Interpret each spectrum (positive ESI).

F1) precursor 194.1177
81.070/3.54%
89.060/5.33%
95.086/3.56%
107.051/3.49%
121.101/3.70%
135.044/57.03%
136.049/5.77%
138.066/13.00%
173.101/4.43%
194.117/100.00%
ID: The ion is C11H16NO2+. Confidence 0.92. It comes off at 6.3 min.
Assigned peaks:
  194.117 precursor
  135.044 C8H7O2+ loss of C3H9N
  121.101 C9H13+ loss of C2H3NO2
  107.051 C7H7O+ loss of C4H9NO
  95.086 C7H11+ loss of C4H5NO2
  81.070 C6H9+ loss of C5H7NO2

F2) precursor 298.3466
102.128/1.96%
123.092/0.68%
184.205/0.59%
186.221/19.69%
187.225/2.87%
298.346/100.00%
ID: The ion is C20H44N+. Confidence 0.97. It comes off at 6.3 min.
Assigned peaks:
  298.346 precursor
  186.221 C12H28N+ loss of C8H16
  102.128 C6H16N+ loss of C14H28

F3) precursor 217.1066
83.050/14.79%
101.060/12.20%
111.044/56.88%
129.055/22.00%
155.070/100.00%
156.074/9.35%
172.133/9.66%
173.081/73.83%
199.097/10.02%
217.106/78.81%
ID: The ion is C10H17O5+. Confidence 0.99. It comes off at 6.3 min.
Assigned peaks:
  217.106 precursor
  199.097 C10H15O4+ loss of H2O
  173.081 C8H13O4+ loss of C2H4O
  155.070 C8H11O3+ loss of C2H6O2
  129.055 C6H9O3+ loss of C4H8O2
  111.044 C6H7O2+ loss of C4H10O3
  101.060 C5H9O2+ loss of C5H8O3
  83.050 C5H7O+ loss of C5H10O4

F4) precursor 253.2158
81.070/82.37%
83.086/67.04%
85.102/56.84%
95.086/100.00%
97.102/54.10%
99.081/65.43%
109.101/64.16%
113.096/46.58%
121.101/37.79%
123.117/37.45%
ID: The ion is C16H29O2+. Confidence 1.00. It comes off at 6.3 min.
Assigned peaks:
  123.117 C9H15+ loss of C7H14O2
  121.101 C9H13+ loss of C7H16O2
  113.096 C7H13O+ loss of C9H16O
  109.101 C8H13+ loss of C8H16O2
  99.081 C6H11O+ loss of C10H18O
  97.102 C7H13+ loss of C9H16O2
  95.086 C7H11+ loss of C9H18O2
  85.102 C6H13+ loss of C10H16O2
  83.086 C6H11+ loss of C10H18O2
  81.070 C6H9+ loss of C10H20O2

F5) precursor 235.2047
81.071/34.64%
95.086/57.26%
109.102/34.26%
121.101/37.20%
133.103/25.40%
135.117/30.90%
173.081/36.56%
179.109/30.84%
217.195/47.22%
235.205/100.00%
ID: The ion is C16H27O+. Confidence 0.94. It comes off at 6.3 min.
Assigned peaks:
  235.205 precursor
  217.195 C16H25+ loss of H2O
  135.117 C10H15+ loss of C6H12O
  133.103 C10H13+ loss of C6H14O
  121.101 C9H13+ loss of C7H14O
  109.102 C8H13+ loss of C8H14O
  95.086 C7H11+ loss of C9H16O
  81.071 C6H9+ loss of C10H18O

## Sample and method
Organism: Homo sapiens
Mass spectrometer: Q Exactive
Preparation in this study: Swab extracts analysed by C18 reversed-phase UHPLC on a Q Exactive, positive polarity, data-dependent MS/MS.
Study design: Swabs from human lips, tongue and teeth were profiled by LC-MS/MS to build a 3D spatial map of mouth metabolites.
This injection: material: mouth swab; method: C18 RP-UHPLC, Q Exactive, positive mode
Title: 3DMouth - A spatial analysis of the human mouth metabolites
Keywords: Human, Swab, Mouth, Teeth
